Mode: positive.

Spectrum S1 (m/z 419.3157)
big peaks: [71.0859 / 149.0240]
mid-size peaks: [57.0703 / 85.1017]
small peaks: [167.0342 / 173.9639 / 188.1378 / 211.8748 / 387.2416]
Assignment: Formula only (level 4): C26H42O4, [M+H]+. RT 116 s. Energy setting: 35.
Peak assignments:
m/z 57.0703 C4H9+
m/z 71.0859 C5H11+
m/z 85.1017 C6H13+
m/z 149.0240 C8H5O3+

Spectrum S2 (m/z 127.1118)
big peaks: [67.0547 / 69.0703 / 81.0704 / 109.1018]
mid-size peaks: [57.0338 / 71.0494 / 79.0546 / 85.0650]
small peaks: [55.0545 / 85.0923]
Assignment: C8H15O+; most likely C8H14O as [M+H]+. No structure assigned. RT 116 s. Energy setting: 35.
Peak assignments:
m/z 55.0545 C4H7+
m/z 57.0338 C3H5O+
m/z 67.0547 C5H7+
m/z 69.0703 C5H9+
m/z 71.0494 C4H7O+
m/z 79.0546 C6H7+
m/z 81.0704 C6H9+
m/z 85.0650 C5H9O+
m/z 109.1018 C8H13+

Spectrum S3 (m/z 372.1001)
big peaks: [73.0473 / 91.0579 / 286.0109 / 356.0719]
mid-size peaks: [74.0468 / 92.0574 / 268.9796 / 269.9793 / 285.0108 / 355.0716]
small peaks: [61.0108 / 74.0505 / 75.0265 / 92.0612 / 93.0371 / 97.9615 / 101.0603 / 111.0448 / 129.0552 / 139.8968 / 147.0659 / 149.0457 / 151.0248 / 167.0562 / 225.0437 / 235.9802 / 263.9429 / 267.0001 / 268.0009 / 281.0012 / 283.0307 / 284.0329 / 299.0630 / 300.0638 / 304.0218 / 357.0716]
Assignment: Unknown. RT 115 s. Energy setting: 35.

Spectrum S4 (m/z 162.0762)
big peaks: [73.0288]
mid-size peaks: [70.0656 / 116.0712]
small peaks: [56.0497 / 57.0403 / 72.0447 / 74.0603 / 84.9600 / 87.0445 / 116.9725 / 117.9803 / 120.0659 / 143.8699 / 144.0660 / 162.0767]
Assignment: Composition C6H12NO4+; not identified further. RT 115 s. Energy setting: 35.
Peak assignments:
m/z 70.0656 C4H8N+
m/z 73.0288 C3H5O2+
m/z 116.0712 C5H10NO2+
m/z 162.0767 C6H12NO4+ (precursor)

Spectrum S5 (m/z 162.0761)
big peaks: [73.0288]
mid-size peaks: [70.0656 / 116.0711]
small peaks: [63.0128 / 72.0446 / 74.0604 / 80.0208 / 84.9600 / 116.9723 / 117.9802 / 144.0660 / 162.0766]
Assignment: Composition C6H12NO4+; not identified further. RT 110 s. Energy setting: 35.
Peak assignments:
m/z 70.0656 C4H8N+
m/z 73.0288 C3H5O2+
m/z 116.0711 C5H10NO2+
m/z 162.0766 C6H12NO4+ (precursor)

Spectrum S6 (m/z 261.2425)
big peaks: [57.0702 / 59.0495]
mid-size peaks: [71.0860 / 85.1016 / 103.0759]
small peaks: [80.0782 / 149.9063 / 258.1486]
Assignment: C15H33O3+; most likely C15H32O3 as [M+H]+. No structure assigned. Class: Organooxygen compounds. RT 115 s. Energy setting: 35.
Peak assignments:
m/z 57.0702 C4H9+
m/z 59.0495 C3H7O+
m/z 71.0860 C5H11+
m/z 85.1016 C6H13+
m/z 103.0759 C5H11O2+
Ranked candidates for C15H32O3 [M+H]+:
1-[2-(2-methoxyethoxy)ethoxy]decane, CCCCCCCCCCOCCOCCOC (45%)
not listed (55%)

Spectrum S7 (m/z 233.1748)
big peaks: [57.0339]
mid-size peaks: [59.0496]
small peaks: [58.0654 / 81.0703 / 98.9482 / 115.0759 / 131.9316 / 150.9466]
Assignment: Composition C12H25O4+; not identified further. RT 113 s. Energy setting: 35.
Peak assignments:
m/z 57.0339 C3H5O+
m/z 59.0496 C3H7O+
m/z 81.0703 C6H9+
m/z 115.0759 C6H11O2+
Ranked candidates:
C=CCOCC(C)OCC(C)OCC(C)O as [M+H]+ (5%)
Tetrapropylene glycol, CC(O)COC(C)COC(C)COC(C)CO as [M+H-H2O]+ (5%)
not listed (90%)

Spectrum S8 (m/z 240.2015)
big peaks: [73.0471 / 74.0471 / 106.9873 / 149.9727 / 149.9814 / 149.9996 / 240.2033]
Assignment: Unassigned. RT 111 s. Energy setting: 35.

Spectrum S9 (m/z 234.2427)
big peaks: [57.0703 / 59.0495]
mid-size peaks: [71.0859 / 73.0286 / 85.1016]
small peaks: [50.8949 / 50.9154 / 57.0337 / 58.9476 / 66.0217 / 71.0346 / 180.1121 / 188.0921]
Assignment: C13H32NO2+; most likely C13H28O2 as [M+NH4]+. No structure assigned. RT 112 s. Energy setting: 35.
Peak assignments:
m/z 57.0337 C3H5O+
m/z 57.0703 C4H9+
m/z 59.0495 C3H7O+
m/z 71.0859 C5H11+
m/z 85.1016 C6H13+

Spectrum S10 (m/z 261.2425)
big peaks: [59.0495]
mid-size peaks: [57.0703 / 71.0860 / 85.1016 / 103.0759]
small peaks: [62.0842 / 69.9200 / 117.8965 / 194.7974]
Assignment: C15H33O3+; most likely C15H32O3 as [M+H]+. No structure assigned. Class: Organooxygen compounds. RT 110 s. Energy setting: 35.
Peak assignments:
m/z 57.0703 C4H9+
m/z 59.0495 C3H7O+
m/z 71.0860 C5H11+
m/z 85.1016 C6H13+
m/z 103.0759 C5H11O2+
Ranked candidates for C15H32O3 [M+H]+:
1-[2-(2-methoxyethoxy)ethoxy]decane, CCCCCCCCCCOCCOCCOC (45%)
not listed (55%)

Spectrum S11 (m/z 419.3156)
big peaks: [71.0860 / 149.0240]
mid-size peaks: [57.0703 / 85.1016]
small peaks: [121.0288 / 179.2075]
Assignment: Best formula C26H42O4 as [M+H]+; not identified further. RT 111 s. Energy setting: 35.
Peak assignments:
m/z 57.0703 C4H9+
m/z 71.0860 C5H11+
m/z 85.1016 C6H13+
m/z 149.0240 C8H5O3+

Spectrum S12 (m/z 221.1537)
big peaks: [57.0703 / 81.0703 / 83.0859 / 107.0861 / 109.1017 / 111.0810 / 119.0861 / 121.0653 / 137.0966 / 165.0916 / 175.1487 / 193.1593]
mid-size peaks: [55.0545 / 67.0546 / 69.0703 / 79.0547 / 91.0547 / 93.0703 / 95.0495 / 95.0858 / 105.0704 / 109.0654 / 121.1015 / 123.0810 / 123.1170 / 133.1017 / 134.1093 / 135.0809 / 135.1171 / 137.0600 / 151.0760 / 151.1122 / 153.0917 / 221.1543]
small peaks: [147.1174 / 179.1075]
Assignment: Composition C14H21O2+; not identified further. RT 111 s. Energy setting: 35.
Peak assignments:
m/z 55.0545 C4H7+
m/z 57.0703 C4H9+
m/z 67.0546 C5H7+
m/z 69.0703 C5H9+
m/z 79.0547 C6H7+
m/z 81.0703 C6H9+
m/z 83.0859 C6H11+
m/z 91.0547 C7H7+
m/z 93.0703 C7H9+
m/z 95.0495 C6H7O+
m/z 95.0858 C7H11+
m/z 105.0704 C8H9+
m/z 107.0861 C8H11+
m/z 109.0654 C7H9O+
m/z 109.1017 C8H13+
m/z 111.0810 C7H11O+
m/z 119.0861 C9H11+
m/z 121.0653 C8H9O+
m/z 121.1015 C9H13+
m/z 123.0810 C8H11O+
m/z 123.1170 C9H15+
m/z 133.1017 C10H13+
m/z 134.1093 C10H14+•
m/z 135.0809 C9H11O+
m/z 135.1171 C10H15+
m/z 137.0600 C8H9O2+
m/z 137.0966 C9H13O+
m/z 147.1174 C11H15+
m/z 151.0760 C9H11O2+
m/z 151.1122 C10H15O+
m/z 153.0917 C9H13O2+
m/z 165.0916 C10H13O2+
m/z 175.1487 C13H19+
m/z 179.1075 C11H15O2+
m/z 193.1593 C13H21O+
m/z 221.1543 C14H21O2+ (precursor)

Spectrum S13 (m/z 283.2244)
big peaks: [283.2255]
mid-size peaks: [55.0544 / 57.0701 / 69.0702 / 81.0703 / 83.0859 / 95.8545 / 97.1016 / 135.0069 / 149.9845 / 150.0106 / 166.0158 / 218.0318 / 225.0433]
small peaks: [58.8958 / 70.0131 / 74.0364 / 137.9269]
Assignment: C15H32NaO3+; most likely C15H32O3 as [M+Na]+. No structure assigned. This ion alone may not settle the call. RT 114 s. Energy setting: 35.
Peak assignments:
m/z 55.0544 C4H7+
m/z 57.0701 C4H9+
m/z 69.0702 C5H9+
m/z 81.0703 C6H9+
m/z 83.0859 C6H11+
m/z 97.1016 C7H13+
m/z 283.2255 C15H32NaO3+ (precursor)

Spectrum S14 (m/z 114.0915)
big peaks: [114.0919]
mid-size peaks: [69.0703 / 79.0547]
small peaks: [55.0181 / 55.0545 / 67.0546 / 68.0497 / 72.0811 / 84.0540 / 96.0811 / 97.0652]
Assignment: Composition C6H12NO+; not identified further. RT 113 s. Energy setting: 35.
Peak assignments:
m/z 55.0181 C3H3O+
m/z 55.0545 C4H7+
m/z 67.0546 C5H7+
m/z 68.0497 C4H6N+
m/z 69.0703 C5H9+
m/z 72.0811 C4H10N+
m/z 79.0547 C6H7+
m/z 96.0811 C6H10N+
m/z 97.0652 C6H9O+
m/z 114.0919 C6H12NO+ (precursor)

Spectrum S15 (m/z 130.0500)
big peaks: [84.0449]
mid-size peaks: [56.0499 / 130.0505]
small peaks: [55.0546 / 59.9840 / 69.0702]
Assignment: Composition C5H8NO3+; not identified further. RT 113 s. Energy setting: 35.
Peak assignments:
m/z 56.0499 C3H6N+
m/z 84.0449 C4H6NO+
m/z 130.0505 C5H8NO3+ (precursor)

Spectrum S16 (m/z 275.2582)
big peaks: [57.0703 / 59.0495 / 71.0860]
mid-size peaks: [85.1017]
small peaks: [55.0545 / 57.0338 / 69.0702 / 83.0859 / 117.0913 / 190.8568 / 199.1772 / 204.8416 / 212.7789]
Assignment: C16H35O3+; most likely C16H34O3 as [M+H]+. No structure assigned. RT 115 s. Energy setting: 35.
Peak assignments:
m/z 57.0703 C4H9+
m/z 59.0495 C3H7O+
m/z 69.0702 C5H9+
m/z 71.0860 C5H11+
m/z 85.1017 C6H13+
m/z 117.0913 C6H13O2+
Ranked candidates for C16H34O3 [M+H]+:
1-(1-decoxypropan-2-yloxy)propan-2-ol, CCCCCCCCCCOCC(C)OCC(C)O (11%)
CC(C)CCCC(C)CCOCC(C)OCC(C)O (in silico) (8%)
not listed (81%)

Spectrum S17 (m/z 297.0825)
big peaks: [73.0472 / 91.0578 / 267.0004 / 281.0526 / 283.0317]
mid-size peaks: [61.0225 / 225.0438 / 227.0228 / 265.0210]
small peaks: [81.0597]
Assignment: Unknown. RT 111 s. Energy setting: 35.

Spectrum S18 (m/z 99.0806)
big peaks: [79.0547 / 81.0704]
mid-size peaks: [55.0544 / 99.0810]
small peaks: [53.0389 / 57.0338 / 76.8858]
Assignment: C6H11O+; most likely C6H10O as [M+H]+. No structure assigned. RT 113 s. Energy setting: 35.
Peak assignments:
m/z 53.0389 C4H5+
m/z 55.0544 C4H7+
m/z 57.0338 C3H5O+
m/z 81.0704 C6H9+
m/z 99.0810 C6H11O+ (precursor)
Ranked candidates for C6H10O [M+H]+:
Cyclohexanone, O=C1CCCCC1 (21%)
3-methylcyclopentanone, CC1CCC(=O)C1 (8%)
4-hexen-3-one, CC=CC(=O)CC (7%)
not listed (64%)

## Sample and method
Organism or sample type: Vibrio cholerae
Acquired on: Thermo Fusion Orbitrap
Method: rp pos
Material: bacterial cells
Strain: N16961 background
Project: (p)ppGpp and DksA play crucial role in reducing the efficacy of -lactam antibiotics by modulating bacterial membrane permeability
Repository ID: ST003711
